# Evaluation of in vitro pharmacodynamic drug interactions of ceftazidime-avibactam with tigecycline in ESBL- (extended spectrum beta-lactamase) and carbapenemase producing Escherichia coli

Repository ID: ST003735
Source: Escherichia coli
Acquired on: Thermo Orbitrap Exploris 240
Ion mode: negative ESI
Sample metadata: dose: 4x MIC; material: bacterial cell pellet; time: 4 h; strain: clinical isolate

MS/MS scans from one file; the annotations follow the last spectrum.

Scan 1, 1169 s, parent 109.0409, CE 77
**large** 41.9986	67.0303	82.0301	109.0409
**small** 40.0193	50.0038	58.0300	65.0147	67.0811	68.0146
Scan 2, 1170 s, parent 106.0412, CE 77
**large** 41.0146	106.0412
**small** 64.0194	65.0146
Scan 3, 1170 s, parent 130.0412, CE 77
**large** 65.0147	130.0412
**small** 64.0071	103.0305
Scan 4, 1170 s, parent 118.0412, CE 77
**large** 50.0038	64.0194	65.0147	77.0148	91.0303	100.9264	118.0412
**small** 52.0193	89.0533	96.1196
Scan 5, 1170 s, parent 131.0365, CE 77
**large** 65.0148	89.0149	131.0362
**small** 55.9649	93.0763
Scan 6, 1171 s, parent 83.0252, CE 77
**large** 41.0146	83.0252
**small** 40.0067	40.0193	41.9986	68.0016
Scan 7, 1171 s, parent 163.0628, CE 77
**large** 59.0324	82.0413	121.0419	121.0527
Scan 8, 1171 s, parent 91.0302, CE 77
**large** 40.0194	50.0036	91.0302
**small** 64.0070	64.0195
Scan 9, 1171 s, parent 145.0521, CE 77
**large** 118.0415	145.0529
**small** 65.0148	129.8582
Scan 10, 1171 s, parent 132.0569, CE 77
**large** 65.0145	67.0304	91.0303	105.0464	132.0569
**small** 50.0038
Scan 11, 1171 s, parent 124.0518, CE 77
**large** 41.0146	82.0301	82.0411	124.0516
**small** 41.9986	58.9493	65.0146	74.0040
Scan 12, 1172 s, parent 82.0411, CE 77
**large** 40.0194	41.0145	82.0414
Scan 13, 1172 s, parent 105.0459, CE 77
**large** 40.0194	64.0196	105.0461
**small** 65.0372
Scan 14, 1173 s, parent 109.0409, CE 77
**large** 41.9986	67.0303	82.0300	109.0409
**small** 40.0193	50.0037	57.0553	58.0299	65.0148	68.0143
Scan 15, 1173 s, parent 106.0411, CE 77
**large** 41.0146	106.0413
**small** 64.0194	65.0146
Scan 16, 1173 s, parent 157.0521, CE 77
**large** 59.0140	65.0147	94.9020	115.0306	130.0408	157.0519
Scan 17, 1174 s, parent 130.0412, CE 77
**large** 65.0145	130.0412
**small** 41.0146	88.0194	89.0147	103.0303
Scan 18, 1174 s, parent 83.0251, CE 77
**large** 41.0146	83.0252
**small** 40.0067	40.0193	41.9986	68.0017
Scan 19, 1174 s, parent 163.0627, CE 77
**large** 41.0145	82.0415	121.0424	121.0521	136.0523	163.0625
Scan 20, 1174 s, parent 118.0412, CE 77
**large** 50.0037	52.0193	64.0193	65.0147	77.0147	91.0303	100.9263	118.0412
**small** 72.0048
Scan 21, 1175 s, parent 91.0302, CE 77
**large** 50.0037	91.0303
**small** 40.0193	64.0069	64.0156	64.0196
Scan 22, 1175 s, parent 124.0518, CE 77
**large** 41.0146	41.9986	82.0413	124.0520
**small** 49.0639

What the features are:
1 (109.0409): C5H5N2O-; most likely C5H6N2O as [M-H]-. No structure assigned.
Candidates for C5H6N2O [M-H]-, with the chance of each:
  N-[(Z)-2-cyanoethenyl]acetamide, CC(=O)NC=CC#N: 0.30
  N-(1-cyanoethenyl)acetamide, C=C(C#N)NC(C)=O: 0.08
  other: 0.62
2 (106.0412): Ion formula C5H4N3-; adduct and structure open.
3 (130.0412): C7H4N3-; most likely C7H5N3 as [M-H]-. No structure assigned.
Candidates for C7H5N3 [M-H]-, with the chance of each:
  2-(1,3-dihydropyrrol-2-ylidene)propanedinitrile, N#CC(C#N)=C1CC=CN1: 0.21
  N#CC(C#N)n1cccc1 (in silico): 0.04
  other: 0.75
4 (118.0412): Ion formula C6H4N3-; adduct and structure open. May be an in-source fragment of 9.
5 (131.0365): Ion formula C6H3N4-; adduct and structure open.
6 (83.0252): C3H3N2O-; most likely C3H4N2O as [M-H]-. No structure assigned.
Candidates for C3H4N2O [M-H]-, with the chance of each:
  N-cyanoacetamide, CC(=O)NC#N: 0.31
  other: 0.69
7 (163.0628): C7H7N4O-; most likely C7H8N4O as [M-H]-. No structure assigned.
Candidates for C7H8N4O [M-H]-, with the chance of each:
  2,5-dimethyl-1H-[1,2,4]triazolo[1,5-a]pyrimidin-7-one, Cc1cc(=O)n2[nH]c(C)nc2n1: 0.07
  N-(4-cyano-1-methylpyrazol-5-yl)acetamide, CC(=O)Nc1c(C#N)cnn1C: 0.04
  CC(=O)Nc1cc(C)nn1C#N (in silico): 0.03
  other: 0.86
8 (91.0302): Ion formula C5H3N2-; adduct and structure open.
9 (145.0521): Peaks explained: 118.0415 C6H4N3-, 65.0148 C3HN2-. C7H5N4-; most likely C7H6N4 as [M-H]-. No structure assigned. Estimated probability 0.92.
Candidates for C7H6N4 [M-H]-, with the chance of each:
  3-(cyanomethyl)-5-methyl-1H-pyrazole-4-carbonitrile, Cc1[nH]nc(CC#N)c1C#N: 0.06
  4,7-dihydropyrazolo[1,5-a]pyrimidine-6-carbonitrile, N#CC1=CNc2ccnn2C1: 0.03
  2-(1H-imidazol-2-yl)pyrazine, c1cnc(-c2ncc[nH]2)cn1: 0.03
  other: 0.88
10 (132.0569): Fragment formulas: 91.0303 C5H3N2-, 67.0304 C3H3N2-. Ion formula C7H6N3-; adduct and structure open. Estimated probability 1.00.
11 (124.0518): Fragment formulas: 82.0411 C3H4N3-, 82.0301 C4H4NO-. Ion formula C5H6N3O-; adduct and structure open. Estimated probability 1.00.
12 (82.0411): Ion formula C3H4N3-; adduct and structure open. Estimated probability 1.00.
13 (105.0459): Fragment formulas: 64.0196 C4H2N-, 40.0194 C2H2N-. Ion formula C6H5N2-; adduct and structure open. Estimated probability 0.97.
14 (109.0409): Fragment formulas: 82.0300 C4H4NO-, 67.0303 C3H3N2-, 41.9986 CNO-. C5H5N2O-; most likely C5H6N2O as [M-H]-. No structure assigned. Estimated probability 0.99.
Candidates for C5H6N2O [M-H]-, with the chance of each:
  N-[(Z)-2-cyanoethenyl]acetamide, CC(=O)NC=CC#N: 0.30
  N-(1-cyanoethenyl)acetamide, C=C(C#N)NC(C)=O: 0.08
  other: 0.62
15 (106.0411): C5H4N3-; most likely C5H5N3 as [M-H]-. No structure assigned.
Candidates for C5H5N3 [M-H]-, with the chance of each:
  5-ethynyl-1H-imidazol-2-amine, C#Cc1cnc(N)[nH]1: 0.10
  CC(CC#N)=NC#N (in silico): 0.04
  other: 0.86
16 (157.0521): C8H5N4-; most likely C8H6N4 as [M-H]-. No structure assigned.
Candidates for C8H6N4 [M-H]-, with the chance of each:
  [3-(cyanoamino)phenyl]cyanamide, N#CNc1cccc(NC#N)c1: 0.06
  [2-(cyanoamino)phenyl]cyanamide, N#CNc1ccccc1NC#N: 0.06
  quinoxaline-2,3-diimine, N=C1N=c2ccccc2=NC1=N: 0.05
  [4-(cyanoamino)phenyl]cyanamide, N#CNc1ccc(NC#N)cc1: 0.04
  other: 0.79
17 (130.0412): Ion formula C7H4N3-; adduct and structure open. Estimated probability 1.00.
18 (83.0251): Ion formula C3H3N2O-; adduct and structure open.
19 (163.0627): Peaks explained: 136.0523 C6H6N3O-, 121.0521 C5H5N4-, 82.0415 C3H4N3-. Ion formula C7H7N4O-; adduct and structure open. Estimated probability 0.99.
20 (118.0412): Fragments: 91.0303 C5H3N2-, 77.0147 C4HN2-, 65.0147 C3HN2-, 64.0193 C4H2N-. Ion formula C6H4N3-; adduct and structure open. Estimated probability 1.00.
21 (91.0302): Main product ions: 64.0196 C4H2N-, 50.0037 C3N-. Ion formula C5H3N2-; adduct and structure open. Estimated probability 1.00.
22 (124.0518): C5H6N3O-; most likely C5H7N3O as [M-H]-. No structure assigned.
Candidates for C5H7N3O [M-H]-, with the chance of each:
  CC1=NC(=N)NC(=O)C1 (in silico): 0.06
  6-amino-2-imino-3H-pyridin-4-ol, N=C1CC(O)=CC(N)=N1: 0.04
  other: 0.90
